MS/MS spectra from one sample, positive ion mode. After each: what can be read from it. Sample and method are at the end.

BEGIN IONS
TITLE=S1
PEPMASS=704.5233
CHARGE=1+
575.5033 100 C37H67O4+
576.5068 50
95.0855 32 C7H11+
81.0700 30 C6H9+
109.1012 16 C8H13+
83.0856 12 C6H11+
169.0260 10 C4H10O5P+
123.1167 9 C9H15+
85.1013 9 C6H13+
577.5118 9
93.0699 6 C7H9+
97.1012 6 C7H13+
79.0544 5 C6H7+
121.1012 5 C9H13+
107.0855 5 C8H11+
263.2366 4 C18H31O+
239.2368 4 C16H31O+
137.1324 4
END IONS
Composition C38H75NO8P+; not identified further. Likely class: Glycerophospholipids. RT 376 s.

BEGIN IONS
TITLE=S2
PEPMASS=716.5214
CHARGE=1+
575.5037 100 C37H67O4+
576.5060 43
81.0700 41 C6H9+
95.0856 41 C7H11+
109.1012 23 C8H13+
589.5212 15 C38H69O4+
83.0865 14 C6H11+
85.1021 11 C6H13+
93.0709 9 C7H9+
107.0867 9
306.2834 9
603.5446 9
121.1027 8
97.1020 7 C7H13+
123.1178 7 C9H15+
124.0815 5
335.2254 4
117.0919 4 C6H13O2+
END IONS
Level 3: PE 34:2 | C39H74NO8P | [M+H]+. RT 378 s.

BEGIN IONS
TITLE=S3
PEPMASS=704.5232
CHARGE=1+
575.5035 100 C37H67O4+
576.5069 51
95.0855 28 C7H11+
81.0700 25 C6H9+
109.1012 14 C8H13+
169.0260 10 C4H10O5P+
83.0857 10 C6H11+
577.5117 9
123.1168 9 C9H15+
85.1013 8 C6H13+
97.1012 6 C7H13+
93.0699 6 C7H9+
121.1011 4 C9H13+
263.2366 4 C18H31O+
107.0855 4 C8H11+
239.2368 4
79.0544 4
137.1325 4
END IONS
Composition C38H75NO8P+; not identified further. Likely class: Glycerophospholipids. RT 381 s.

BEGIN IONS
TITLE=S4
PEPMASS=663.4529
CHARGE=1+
551.3289 100 C34H48O4P+
495.2661 100 C30H40O4P+
439.2033 76 C26H32O4P+
383.1414 62 C22H24O4P+
607.3904 56 C38H56O4P+ (C4H8 lost)
496.2693 37
552.3342 35
327.0786 33 C18H16O4P+
663.4563 31 C42H64O4P+ (precursor)
608.3949 27
440.2062 27
384.1511 17
124.0816 7
95.0861 6
117.0919 6
87.0448 6
80.0553 5
175.1357 5
END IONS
Level 2: Tris(2,4-di-tert-butylphenyl)phosphate | C42H63O4P | [M+H]+ | c1cc(OP(=O)(Oc2ccc(C(C)(C)C)cc2C(C)(C)C)Oc2ccc(C(C)(C)C)cc2C(C)(C)C)c(C(C)(C)C)cc1C(C)(C)C. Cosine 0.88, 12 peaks. RT 382 s.

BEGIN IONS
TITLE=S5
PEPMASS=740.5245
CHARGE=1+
306.2785 100 C20H36NO+
308.2943 66 C20H38NO+
599.5023 65 C39H67O4+
81.0700 48 C6H9+
95.0855 47 C7H11+
600.5071 30
337.2737 27 C21H37O3+
109.1025 24
307.2813 22
83.0856 22 C6H11+
123.1182 18
93.0708 15 C7H9+
447.3551 13
97.1021 13 C7H13+
551.5129 13
135.1183 12
133.1028 12
119.0868 12
END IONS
[M+H]+ of PE 36:4, C41H74NO8P (rule-based lipid annotation). Only the total of carbons and double bonds is known. RT 383 s.

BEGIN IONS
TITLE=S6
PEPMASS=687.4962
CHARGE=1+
575.5035 100 C37H67O4+
576.5072 54
95.0856 41 C7H11+
81.0701 37 C6H9+
109.1012 24 C8H13+
169.0264 14 C4H10O5P+
85.1013 13 C6H13+
83.0856 13 C6H11+
123.1168 12 C9H15+
313.2736 10 C19H37O3+
97.1014 10 C7H13+
93.0700 9 C7H9+
577.5240 8
263.2413 7
121.1025 7
79.0551 7 C6H7+
107.0866 7
239.2408 6
END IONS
C38H72O8P+; most likely C38H71O8P as [M+H]+. No structure assigned. Likely class: Glycerophospholipids. RT 383 s.
Chance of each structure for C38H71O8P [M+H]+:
CCCCCC=CCC=CCCCCCCCC(=O)OC(COC(=O)CCCCCCCCCCCCCCC)COP(=O)(O)OC: 0.30
CCCCCC=CCC=CCCCCCCCC(=O)OCC(COP(=O)(O)OC)OC(=O)CCCCCCCCCCCCCCC (in silico): 0.05
not listed: 0.65

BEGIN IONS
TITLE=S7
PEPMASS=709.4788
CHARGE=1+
134.9818 100 CH5NaO4P+
597.4855 53
598.4885 25
709.4781 18 C38H71NaO8P+ (precursor)
95.0855 16 C7H11+
81.0700 15 C6H9+
575.5032 14
599.4992 9 C37H68NaO4+
109.1012 7 C8H13+
576.5068 6
83.0856 5 C6H11+
123.1168 4 C9H15+
453.2372 4 C22H39NaO6P+
85.1013 4
93.0699 4
97.1013 3
79.0543 3
263.2365 2
END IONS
C38H71NaO8P+; most likely C38H71O8P as [M+Na]+. No structure assigned. RT 384 s.
Chance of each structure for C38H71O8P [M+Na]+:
CCCCCC=CCC=CCCCCCCCC(=O)OC(COC(=O)CCCCCCCCCCCCCCC)COP(=O)(O)OC: 0.30
CCCCCC=CCC=CCCCCCCCC(=O)OCC(COP(=O)(O)OC)OC(=O)CCCCCCCCCCCCCCC (in silico): 0.05
CCCCCCC=CCC=CCCCCCCCC(=O)OC(COC(=O)CCCCCCCCCCCCCC)COP(=O)(O)OC: 0.04
CCCCCC=CCC=CCCCCCCCCCC(=O)OC(COC(=O)CCCCCCCCCCCCC)COP(=O)(O)OC: 0.03
not listed: 0.58

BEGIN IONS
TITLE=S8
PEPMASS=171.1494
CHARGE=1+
171.1493 100 C9H19N2O+ (precursor)
89.0710 76 C3H9N2O+ (C6H10 lost)
100.1121 18 C6H14N+ (C3H5NO lost)
83.0856 12 C6H11+ (C3H8N2O lost)
129.9889 5
130.0621 5
END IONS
C9H19N2O+; most likely C9H18N2O as [M+H]+. No structure assigned. RT 385 s.
Chance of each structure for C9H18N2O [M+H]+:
1-Cyclohexyl-3-ethylurea, CCNC(=O)NC1CCCCC1: 0.24
2-amino-N-cyclohexylpropanamide, CC(N)C(=O)NC1CCCCC1: 0.07
not listed: 0.69

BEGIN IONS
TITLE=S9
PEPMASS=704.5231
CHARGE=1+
575.5034 100 C37H67O4+
576.5068 50
95.0855 25 C7H11+
81.0700 24 C6H9+
109.1012 14 C8H13+
169.0260 9 C4H10O5P+
83.0856 9 C6H11+
577.5117 9
123.1168 8 C9H15+
85.1012 7 C6H13+
97.1012 5 C7H13+
93.0699 5 C7H9+
239.2368 4 C16H31O+
263.2364 4 C18H31O+
79.0544 4
107.0855 4
121.1011 3
447.3465 3
END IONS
Composition C38H75NO8P+; not identified further. Likely class: Glycerophospholipids. RT 388 s.

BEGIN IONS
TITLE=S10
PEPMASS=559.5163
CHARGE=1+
559.5177 100 C34H68N2NaO2+ (precursor)
262.2523 21 C18H32N+
280.2628 12
94.0662 9
281.2692 2
263.2579 2
81.0703 2 C6H9+
95.0859 2 C7H11+
261.1344 1
399.2465 1
271.3419 1
93.0700 1 C7H9+
78.0230 1
END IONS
Composition C34H68N2NaO2+; not identified further. Likely class: Fatty Acyls. This ion alone may not settle the call. RT 388 s.

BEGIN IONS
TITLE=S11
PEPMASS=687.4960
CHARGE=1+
575.5030 100 C37H67O4+
95.0856 53 C7H11+
576.5077 48
81.0701 41 C6H9+
109.1011 24 C8H13+
169.0265 15 C4H10O5P+
83.0856 14 C6H11+
85.1015 14 C6H13+
97.1012 12 C7H13+
123.1167 12 C9H15+
93.0699 10 C7H9+
134.9832 8
102.0685 7
577.5233 7
668.6542 7
113.0010 7
137.1340 7
283.2870 7
END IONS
C38H72O8P+; most likely C38H71O8P as [M+H]+. No structure assigned. Likely class: Glycerophospholipids. RT 390 s.
Chance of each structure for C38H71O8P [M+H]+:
CCCCCC=CCC=CCCCCCCCC(=O)OC(COC(=O)CCCCCCCCCCCCCCC)COP(=O)(O)OC: 0.30
CCCCCC=CCC=CCCCCCCCC(=O)OCC(COP(=O)(O)OC)OC(=O)CCCCCCCCCCCCCCC (in silico): 0.05
not listed: 0.65

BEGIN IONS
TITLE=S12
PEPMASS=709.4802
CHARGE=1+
134.9817 100 CH5NaO4P+
597.4853 68
598.4885 33
709.4773 24 C38H71NaO8P+ (precursor)
575.5033 16
95.0855 14 C7H11+
81.0700 13 C6H9+
599.4987 12 C37H68NaO4+
576.5066 8
109.1012 7 C8H13+
83.0857 4 C6H11+
453.2370 4 C22H39NaO6P+
85.1013 4 C6H13+
123.1168 4
93.0700 3
97.1012 3
79.0543 2
107.0855 2
END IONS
C38H71NaO8P+; most likely C38H71O8P as [M+Na]+. No structure assigned. Likely class: Glycerophospholipids. RT 390 s.
Chance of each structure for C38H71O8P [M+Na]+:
CCCCCC=CCC=CCCCCCCCC(=O)OC(COC(=O)CCCCCCCCCCCCCCC)COP(=O)(O)OC: 0.30
CCCCCC=CCC=CCCCCCCCC(=O)OCC(COP(=O)(O)OC)OC(=O)CCCCCCCCCCCCCCC (in silico): 0.05
CCCCCCC=CCC=CCCCCCCCC(=O)OC(COC(=O)CCCCCCCCCCCCCC)COP(=O)(O)OC: 0.04
CCCCCC=CCC=CCCCCCCCCCC(=O)OC(COC(=O)CCCCCCCCCCCCC)COP(=O)(O)OC: 0.03
not listed: 0.58

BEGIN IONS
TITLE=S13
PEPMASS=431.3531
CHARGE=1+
167.0703 100 C9H11O3+
119.0855 58 C9H11+
431.3513 33 C28H47O3+ (precursor)
135.0804 21 C9H11O+
151.0755 20 C9H11O2+
207.1015 15 C12H15O3+
165.0930 14
193.0887 12
107.0867 10
168.0759 10
189.0931 9
221.1201 5
203.1088 5
85.1017 5 C6H13+
169.0270 4
165.0563 4
177.0930 4
95.0862 4 C7H11+
END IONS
Composition C28H47O3+; not identified further. RT 391 s.
Chance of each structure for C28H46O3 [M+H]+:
CC(=CCC1=C(O)C(C)=C(C)C(=O)C1=O)CCCC(C)CCCC(C)CCCC(C)C: 0.12
CC1=C(C)C2=C(CCC(C)(CCCC(C)CCCC(C)CCCC(C)C)O2)C(=O)C1=O: 0.03
Cc1c(O)cc2c(c1C)OC(C)(CCCC(C)CCCC(C)CCCC(C)C)CC2=O: 0.03
not listed: 0.82

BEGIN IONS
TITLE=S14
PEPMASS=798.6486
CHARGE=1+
262.2527 100 C18H32N+
731.4600 27
263.2563 22
600.5718 18 C40H74NO2+
732.4615 11
601.5747 10
618.5828 7 C40H76NO3+
280.2633 7 C18H34NO+
250.2530 6 C17H32N+
262.2274 5
602.5870 5 C40H76NO2+
95.0855 5 C7H11+
245.2266 5 C18H29+
94.0652 5 C6H8N+
156.9641 5
121.1014 5 C9H13+
619.5867 5
93.0699 4 C7H9+
END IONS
C46H88NO9+; most likely C46H87NO9 as [M+H]+. No structure assigned. Likely class: Sphingolipids. RT 393 s.

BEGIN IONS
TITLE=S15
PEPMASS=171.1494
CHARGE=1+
171.1492 100 C9H19N2O+ (precursor)
89.0710 86 C3H9N2O+ (C6H10 lost)
100.1120 23 C6H14N+ (C3H5NO lost)
83.0857 16 C6H11+ (C3H8N2O lost)
129.9890 6
130.0622 3
128.1448 2
101.1163 2
END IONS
C9H19N2O+; most likely C9H18N2O as [M+H]+. No structure assigned. RT 394 s.
Chance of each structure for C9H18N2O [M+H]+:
1-Cyclohexyl-3-ethylurea, CCNC(=O)NC1CCCCC1: 0.24
2-amino-N-cyclohexylpropanamide, CC(N)C(=O)NC1CCCCC1: 0.07
not listed: 0.69

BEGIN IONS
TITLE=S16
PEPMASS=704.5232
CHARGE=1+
575.5035 100 C37H67O4+
576.5070 50
95.0856 31 C7H11+
81.0701 26 C6H9+
109.1012 16 C8H13+
169.0261 11 C4H10O5P+
83.0857 10 C6H11+
577.5125 10
123.1168 10 C9H15+
85.1013 8 C6H13+
97.1012 6 C7H13+
93.0699 5 C7H9+
263.2369 5 C18H31O+
107.0856 5 C8H11+
79.0544 4
121.1012 4
239.2369 4
137.1325 4
END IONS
Composition C38H75NO8P+; not identified further. Likely class: Glycerophospholipids. RT 394 s.

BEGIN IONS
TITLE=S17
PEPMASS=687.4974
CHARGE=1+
575.5036 100 C37H67O4+
95.0856 68 C7H11+
576.5068 51
81.0701 50 C6H9+
109.1013 37 C8H13+
83.0864 19 C6H11+
169.0283 16
85.1013 16 C6H13+
123.1184 14
134.9833 12
93.0708 12 C7H9+
113.0011 11
121.1027 11
79.0551 11 C6H7+
89.0605 10
107.0867 10
577.5248 9
668.6600 9
END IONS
C38H72O8P+; most likely C38H71O8P as [M+H]+. No structure assigned. RT 396 s.
Chance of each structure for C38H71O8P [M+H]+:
CCCCCC=CCC=CCCCCCCCC(=O)OC(COC(=O)CCCCCCCCCCCCCCC)COP(=O)(O)OC: 0.30
CCCCCC=CCC=CCCCCCCCC(=O)OCC(COP(=O)(O)OC)OC(=O)CCCCCCCCCCCCCCC (in silico): 0.05
not listed: 0.65

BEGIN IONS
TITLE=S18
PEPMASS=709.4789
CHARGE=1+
134.9818 100 CH5NaO4P+
597.4855 65
598.4890 31
709.4781 24 C38H71NaO8P+ (precursor)
95.0856 16 C7H11+
81.0701 15 C6H9+
575.5038 15
599.4997 11 C37H68NaO4+
109.1012 8 C8H13+
576.5073 8
83.0857 5 C6H11+
453.2376 5 C22H39NaO6P+
85.1013 5 C6H13+
123.1168 4 C9H15+
93.0700 3
97.1012 3
121.1010 3
79.0543 2
END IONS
C38H71NaO8P+; most likely C38H71O8P as [M+Na]+. No structure assigned. Likely class: Glycerophospholipids. RT 396 s.
Chance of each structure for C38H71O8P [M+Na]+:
CCCCCC=CCC=CCCCCCCCC(=O)OC(COC(=O)CCCCCCCCCCCCCCC)COP(=O)(O)OC: 0.30
CCCCCC=CCC=CCCCCCCCC(=O)OCC(COP(=O)(O)OC)OC(=O)CCCCCCCCCCCCCCC (in silico): 0.05
CCCCCCC=CCC=CCCCCCCCC(=O)OC(COC(=O)CCCCCCCCCCCCCC)COP(=O)(O)OC: 0.04
CCCCCC=CCC=CCCCCCCCCCC(=O)OC(COC(=O)CCCCCCCCCCCCC)COP(=O)(O)OC: 0.03
not listed: 0.58

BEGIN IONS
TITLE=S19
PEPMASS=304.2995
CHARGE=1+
304.2992 100 C21H38N+ (precursor)
91.0543 52 C7H7+
212.2374 26 C14H30N+ (C7H8 lost)
129.9875 8
213.2435 5
92.0585 4
264.1292 1
END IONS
[M]+ of C21H38N: Benzododecinium, CCCCCCCCCCCC[N+](C)(C)Cc1ccccc1, or an isomer much like it. Likely class: Benzene and substituted derivatives. RT 398 s.
Chance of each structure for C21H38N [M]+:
Benzododecinium, CCCCCCCCCCCC[N+](C)(C)Cc1ccccc1: 0.93
not listed: 0.07

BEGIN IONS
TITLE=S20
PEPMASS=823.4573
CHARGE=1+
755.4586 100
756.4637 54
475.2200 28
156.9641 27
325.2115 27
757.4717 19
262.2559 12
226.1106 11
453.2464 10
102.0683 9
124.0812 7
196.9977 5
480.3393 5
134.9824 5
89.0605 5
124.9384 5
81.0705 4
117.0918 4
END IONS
No annotation. RT 400 s.

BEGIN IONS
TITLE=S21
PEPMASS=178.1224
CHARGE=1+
178.1222 100 C11H16NO+ (precursor)
119.0492 51 C8H7O+ (C3H9N lost)
91.0543 15 C7H7+ (C4H9NO lost)
137.0823 11
88.0217 7
150.0549 6
138.1041 5
120.0540 4
136.0887 4
162.1050 4
97.0770 3
137.1089 3
161.1091 3
121.0653 2
95.0609 2
138.0934 1
109.0767 1
96.0813 1
END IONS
Composition C11H16NO+; not identified further. RT 401 s.

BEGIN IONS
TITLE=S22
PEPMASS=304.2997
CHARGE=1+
304.2993 100 C21H38N+ (precursor)
91.0543 37 C7H7+
212.2372 21 C14H30N+ (C7H8 lost)
129.9877 12
213.2440 4
92.0584 4
275.9345 1
228.2450 1
236.9869 1
223.0748 1
179.1161 1
216.0904 1
END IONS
[M]+ of C21H38N: Benzododecinium, CCCCCCCCCCCC[N+](C)(C)Cc1ccccc1, or an isomer much like it. Likely class: Benzene and substituted derivatives. RT 404 s.
Chance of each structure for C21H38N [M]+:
Benzododecinium, CCCCCCCCCCCC[N+](C)(C)Cc1ccccc1: 0.92
not listed: 0.08

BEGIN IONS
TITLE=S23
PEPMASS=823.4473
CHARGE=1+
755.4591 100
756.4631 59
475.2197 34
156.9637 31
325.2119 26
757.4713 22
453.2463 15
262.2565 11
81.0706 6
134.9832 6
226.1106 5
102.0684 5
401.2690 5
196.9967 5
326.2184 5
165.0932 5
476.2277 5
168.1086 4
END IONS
Unknown. RT 406 s.

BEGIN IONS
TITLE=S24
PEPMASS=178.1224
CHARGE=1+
178.1222 100 C11H16NO+ (precursor)
119.0492 57 C8H7O+ (C3H9N lost)
91.0543 19 C7H7+ (C4H9NO lost)
137.0821 9
88.0216 7
120.0526 5
150.0552 5
137.1089 4
138.1043 4
136.0885 3
96.0818 3 C6H10N+ (C5H6O lost)
97.0769 3
162.1044 3
161.1096 3
121.0767 2
138.0935 2
137.0728 1
165.0435 1
END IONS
Composition C11H16NO+; not identified further. RT 408 s.

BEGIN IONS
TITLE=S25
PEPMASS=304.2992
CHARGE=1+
304.2993 100 C21H38N+ (precursor)
91.0542 54 C7H7+
212.2373 28 C14H30N+ (C7H8 lost)
129.9878 11
213.2439 6
92.0579 3
193.9364 1
END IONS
[M]+ of C21H38N: Benzododecinium, CCCCCCCCCCCC[N+](C)(C)Cc1ccccc1, or an isomer much like it. RT 410 s.
Chance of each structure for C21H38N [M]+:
Benzododecinium, CCCCCCCCCCCC[N+](C)(C)Cc1ccccc1: 0.93
not listed: 0.07

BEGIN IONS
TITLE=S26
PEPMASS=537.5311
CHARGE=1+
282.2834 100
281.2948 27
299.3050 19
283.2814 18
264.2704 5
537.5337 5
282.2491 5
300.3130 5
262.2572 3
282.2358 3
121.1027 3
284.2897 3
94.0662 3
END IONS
Unknown. RT 413 s.

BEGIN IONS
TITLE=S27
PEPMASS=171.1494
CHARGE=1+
171.1492 100 C9H19N2O+ (precursor)
89.0710 73 C3H9N2O+ (C6H10 lost)
100.1121 39 C6H14N+ (C3H5NO lost)
83.0857 14 C6H11+ (C3H8N2O lost)
129.9890 8
101.1160 2
128.1445 2
130.0622 2
90.0749 2
END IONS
C9H19N2O+; most likely C9H18N2O as [M+H]+. No structure assigned. RT 415 s.
Chance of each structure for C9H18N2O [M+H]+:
1-Cyclohexyl-3-ethylurea, CCNC(=O)NC1CCCCC1: 0.24
2-amino-N-cyclohexylpropanamide, CC(N)C(=O)NC1CCCCC1: 0.07
not listed: 0.69

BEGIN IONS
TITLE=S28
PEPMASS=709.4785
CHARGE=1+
134.9818 100 CH5NaO4P+
597.4855 65
598.4889 30
709.4780 23 C38H71NaO8P+ (precursor)
95.0856 15 C7H11+
81.0701 14 C6H9+
575.5037 14
599.4979 9 C37H68NaO4+
109.1013 7 C8H13+
576.5067 6
83.0857 5 C6H11+
453.2373 5 C22H39NaO6P+
85.1013 4
123.1169 4
97.1012 4
93.0700 3
79.0544 2
107.0856 2
END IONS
C38H71NaO8P+; most likely C38H71O8P as [M+Na]+. No structure assigned. Likely class: Glycerophospholipids. RT 415 s.
Chance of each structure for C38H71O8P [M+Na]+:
CCCCCC=CCC=CCCCCCCCC(=O)OC(COC(=O)CCCCCCCCCCCCCCC)COP(=O)(O)OC: 0.30
CCCCCC=CCC=CCCCCCCCC(=O)OCC(COP(=O)(O)OC)OC(=O)CCCCCCCCCCCCCCC (in silico): 0.05
CCCCCCC=CCC=CCCCCCCCC(=O)OC(COC(=O)CCCCCCCCCCCCCC)COP(=O)(O)OC: 0.04
CCCCCC=CCC=CCCCCCCCCCC(=O)OC(COC(=O)CCCCCCCCCCCCC)COP(=O)(O)OC: 0.03
not listed: 0.58

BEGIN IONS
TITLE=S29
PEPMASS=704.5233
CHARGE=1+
575.5034 100 C37H67O4+
576.5068 52
95.0855 32 C7H11+
81.0700 29 C6H9+
109.1012 16 C8H13+
169.0260 11 C4H10O5P+
577.5118 10
83.0856 10 C6H11+
85.1013 9 C6H13+
123.1168 9 C9H15+
93.0699 7 C7H9+
97.1012 6 C7H13+
239.2367 5 C16H31O+
121.1012 5 C9H13+
79.0544 5 C6H7+
107.0855 4 C8H11+
263.2368 4 C18H31O+
137.1326 4
END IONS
Composition C38H75NO8P+; not identified further. Likely class: Glycerophospholipids. RT 418 s.

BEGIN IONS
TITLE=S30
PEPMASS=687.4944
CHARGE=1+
575.5027 100 C37H67O4+
95.0856 51 C7H11+
576.5078 45
81.0700 45 C6H9+
109.1013 24 C8H13+
83.0857 18 C6H11+
169.0260 16 C4H10O5P+
85.1011 15 C6H13+
123.1182 13
93.0708 10 C7H9+
134.9833 10 C3H4O4P+
107.0866 8 C8H11+
121.1018 7 C9H13+
97.1020 7 C7H13+
577.5176 7 C37H69O4+
133.1024 5
79.0550 5 C6H7+
146.0951 5
END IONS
C38H72O8P+; most likely C38H71O8P as [M+H]+. No structure assigned. Likely class: Glycerophospholipids. RT 419 s.
Chance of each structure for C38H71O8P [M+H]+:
CCCCCC=CCC=CCCCCCCCC(=O)OC(COC(=O)CCCCCCCCCCCCCCC)COP(=O)(O)OC: 0.30
CCCCCC=CCC=CCCCCCCCC(=O)OCC(COP(=O)(O)OC)OC(=O)CCCCCCCCCCCCCCC (in silico): 0.05
not listed: 0.65

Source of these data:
Organism: Zea mays with Bacillus subtilis
Instrument: Q-Exactive
Preparation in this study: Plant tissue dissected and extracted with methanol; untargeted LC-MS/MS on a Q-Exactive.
Treatment: Bacillus subtilis inoculation
Material: corn plant tissue
Extract: methanol
Title: Corn-Bacillus Interaction V
